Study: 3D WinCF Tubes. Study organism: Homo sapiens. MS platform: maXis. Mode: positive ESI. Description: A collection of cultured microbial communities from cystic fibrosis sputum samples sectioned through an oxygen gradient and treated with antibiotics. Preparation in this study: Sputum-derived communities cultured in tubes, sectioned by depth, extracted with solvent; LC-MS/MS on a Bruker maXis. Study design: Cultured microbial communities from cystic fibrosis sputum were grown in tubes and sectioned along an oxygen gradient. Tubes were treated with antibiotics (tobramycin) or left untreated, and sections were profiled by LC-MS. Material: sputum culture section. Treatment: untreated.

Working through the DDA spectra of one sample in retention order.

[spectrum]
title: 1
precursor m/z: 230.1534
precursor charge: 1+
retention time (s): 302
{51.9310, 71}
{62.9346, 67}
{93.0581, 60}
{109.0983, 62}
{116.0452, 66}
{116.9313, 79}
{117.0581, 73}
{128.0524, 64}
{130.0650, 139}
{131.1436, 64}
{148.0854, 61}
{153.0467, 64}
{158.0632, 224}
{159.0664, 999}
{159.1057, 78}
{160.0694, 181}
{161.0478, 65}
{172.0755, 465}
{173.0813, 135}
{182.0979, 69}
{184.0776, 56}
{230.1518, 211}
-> Likely formula C15H19NO ([M+H]+, ion C15H20NO+). Class: Quinolines and derivatives.
Candidates for C15H19NO [M+H]+, with the chance of each: 2-(2,3-dimethylbutyl)quinoline-4-one, CC(C)C(C)Cc1cc(=O)c2ccccc2[nH]1: 0.14; 2-hexyl-1H-quinolin-4-one, CCCCCCc1cc(=O)c2ccccc2[nH]1 (in silico): 0.10; none of these: 0.76
Peak formulas, by exact mass: 230.1518: C15H20NO+ precursor; 172.0755: C11H10NO+; 130.0650: C9H8N+

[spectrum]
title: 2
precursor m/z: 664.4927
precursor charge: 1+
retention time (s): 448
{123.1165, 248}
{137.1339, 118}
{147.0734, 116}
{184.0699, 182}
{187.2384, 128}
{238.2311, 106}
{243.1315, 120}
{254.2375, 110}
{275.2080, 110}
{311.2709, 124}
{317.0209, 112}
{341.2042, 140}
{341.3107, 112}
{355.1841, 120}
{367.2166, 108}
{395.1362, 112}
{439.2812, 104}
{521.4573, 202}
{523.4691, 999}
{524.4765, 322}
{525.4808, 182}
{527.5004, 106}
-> Ion formula C35H71NO8P+; adduct and structure open.
Peak formulas, by exact mass: 527.5004: C33H67O4+; 523.4691: C33H63O4+; 521.4573: C33H61O4+; 439.2812: C21H44O7P+; 311.2709: C23H35+; 123.1165: C9H15+

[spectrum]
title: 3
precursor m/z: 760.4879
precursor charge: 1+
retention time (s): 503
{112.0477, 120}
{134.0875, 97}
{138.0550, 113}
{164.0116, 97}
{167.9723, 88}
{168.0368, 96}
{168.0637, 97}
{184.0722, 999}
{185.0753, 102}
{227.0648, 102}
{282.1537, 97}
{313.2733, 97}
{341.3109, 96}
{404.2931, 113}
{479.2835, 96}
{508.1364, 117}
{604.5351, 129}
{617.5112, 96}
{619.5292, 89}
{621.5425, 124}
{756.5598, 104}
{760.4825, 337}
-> Precursor ion composition C43H71NO8P+; no structure assigned.
Peak formulas, by exact mass: 760.4825: C43H71NO8P+ precursor; 617.5112: C39H69O5+; 313.2733: C19H37O3+; 168.0637: C8H10NO3+; 138.0550: C7H8NO2+

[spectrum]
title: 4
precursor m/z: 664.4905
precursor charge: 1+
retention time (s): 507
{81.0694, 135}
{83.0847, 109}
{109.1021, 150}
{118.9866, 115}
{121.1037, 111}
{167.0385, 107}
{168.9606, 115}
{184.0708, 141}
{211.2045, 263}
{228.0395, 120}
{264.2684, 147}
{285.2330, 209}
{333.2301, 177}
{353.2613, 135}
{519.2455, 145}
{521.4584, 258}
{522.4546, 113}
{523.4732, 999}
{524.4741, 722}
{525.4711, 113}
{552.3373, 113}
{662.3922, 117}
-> Ion formula C35H71NO8P+; adduct and structure open.
Peak formulas, by exact mass: 523.4732: C33H63O4+; 521.4584: C33H61O4+; 264.2684: C18H34N+; 228.0395: C9H11NO4P+; 211.2045: C14H27O+; 109.1021: C8H13+; 83.0847: C6H11+; 81.0694: C6H9+

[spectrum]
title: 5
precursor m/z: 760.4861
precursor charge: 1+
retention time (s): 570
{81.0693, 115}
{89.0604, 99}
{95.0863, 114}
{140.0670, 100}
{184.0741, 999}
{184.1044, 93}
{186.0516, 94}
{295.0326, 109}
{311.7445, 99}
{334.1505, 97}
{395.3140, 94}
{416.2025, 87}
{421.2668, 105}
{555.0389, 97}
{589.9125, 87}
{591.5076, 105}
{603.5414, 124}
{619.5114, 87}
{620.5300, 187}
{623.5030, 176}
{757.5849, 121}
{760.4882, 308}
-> Formula only (level 4): ion C43H71NO8P+; adduct uncertain.
Peak formulas, by exact mass: 760.4882: C43H71NO8P+ precursor; 623.5030: C41H67O4+; 619.5114: C42H67O3+; 395.3140: C24H43O4+; 186.0516: C4H13NO5P+; 95.0863: C7H11+; 81.0693: C6H9+

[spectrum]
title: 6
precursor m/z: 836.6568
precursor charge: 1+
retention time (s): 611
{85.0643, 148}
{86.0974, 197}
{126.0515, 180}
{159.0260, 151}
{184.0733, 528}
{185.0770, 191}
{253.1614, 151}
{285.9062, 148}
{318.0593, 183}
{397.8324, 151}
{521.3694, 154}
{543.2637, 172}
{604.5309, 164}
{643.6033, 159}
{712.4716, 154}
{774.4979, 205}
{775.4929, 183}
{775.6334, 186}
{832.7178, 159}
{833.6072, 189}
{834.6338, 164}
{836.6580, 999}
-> The ion is best explained as C49H91NO7P+.
Peak formulas, by exact mass: 836.6580: C49H91NO7P+ precursor; 775.6334: C48H88O5P+; 643.6033: C43H79O3+; 604.5309: C38H70NO4+; 86.0974: C5H12N+; 85.0643: C5H9O+

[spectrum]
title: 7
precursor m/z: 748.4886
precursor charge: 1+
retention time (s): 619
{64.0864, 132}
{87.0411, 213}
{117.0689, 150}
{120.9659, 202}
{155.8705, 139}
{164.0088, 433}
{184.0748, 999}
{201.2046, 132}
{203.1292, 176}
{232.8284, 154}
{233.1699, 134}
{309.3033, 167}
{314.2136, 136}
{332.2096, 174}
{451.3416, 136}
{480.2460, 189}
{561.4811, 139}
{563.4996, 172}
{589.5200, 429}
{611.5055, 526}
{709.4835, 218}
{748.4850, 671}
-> PC 34:7, C42H70NO8P, [M+H]+; phosphatidylcholine by its class-specific fragments.
Peak formulas, by exact mass: 748.4850: C42H71NO8P+ precursor; 709.4835: C40H70O8P+; 611.5055: C40H67O4+; 563.4996: C36H67O4+; 480.2460: C25H39NO6P+; 451.3416: C27H47O5+; 164.0088: C4H7NO4P+; 117.0689: C9H9+

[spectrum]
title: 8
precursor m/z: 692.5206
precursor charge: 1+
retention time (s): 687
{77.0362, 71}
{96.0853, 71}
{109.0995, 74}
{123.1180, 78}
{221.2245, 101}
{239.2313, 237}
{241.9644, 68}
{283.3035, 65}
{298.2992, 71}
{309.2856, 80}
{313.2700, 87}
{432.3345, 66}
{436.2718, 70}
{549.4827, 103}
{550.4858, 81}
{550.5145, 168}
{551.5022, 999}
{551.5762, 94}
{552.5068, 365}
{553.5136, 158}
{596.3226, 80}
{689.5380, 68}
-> Fragments are those of a phosphatidylethanolamine. Mass fits PE 32:0, C37H74NO8P, as [M+H]+.
Peak formulas, by exact mass: 551.5022: C35H67O4+; 550.5145: C35H68NO3+; 549.4827: C35H65O4+; 313.2700: C19H37O3+; 221.2245: C16H29+; 109.0995: C8H13+

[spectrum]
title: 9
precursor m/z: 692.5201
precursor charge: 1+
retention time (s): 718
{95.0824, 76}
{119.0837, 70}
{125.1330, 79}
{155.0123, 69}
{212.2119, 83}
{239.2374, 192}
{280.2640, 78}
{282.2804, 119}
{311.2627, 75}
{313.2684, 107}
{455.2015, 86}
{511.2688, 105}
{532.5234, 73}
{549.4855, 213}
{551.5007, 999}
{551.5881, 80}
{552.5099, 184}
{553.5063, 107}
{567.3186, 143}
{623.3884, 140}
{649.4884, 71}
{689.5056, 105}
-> Level 3: PE 32:0 | C37H74NO8P | [M+H]+.
Peak formulas, by exact mass: 551.5007: C35H67O4+; 549.4855: C35H65O4+; 282.2804: C18H36NO+; 280.2640: C18H34NO+; 239.2374: C16H31O+; 125.1330: C9H17+; 119.0837: C9H11+

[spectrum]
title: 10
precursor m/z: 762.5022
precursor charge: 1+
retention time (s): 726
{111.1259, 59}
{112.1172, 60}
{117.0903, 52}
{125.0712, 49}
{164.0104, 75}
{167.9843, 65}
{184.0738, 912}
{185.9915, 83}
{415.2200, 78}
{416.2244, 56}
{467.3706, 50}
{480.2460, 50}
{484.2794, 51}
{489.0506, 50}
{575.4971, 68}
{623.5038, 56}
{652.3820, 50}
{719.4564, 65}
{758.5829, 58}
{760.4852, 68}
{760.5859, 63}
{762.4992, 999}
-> The ion is best explained as C43H73NO8P+.
Peak formulas, by exact mass: 762.4992: C43H73NO8P+ precursor; 719.4564: C41H68O8P+; 623.5038: C41H67O4+; 484.2794: C25H43NO6P+; 480.2460: C25H39NO6P+; 467.3706: C28H51O5+; 164.0104: C4H7NO4P+; 117.0903: C6H13O2+
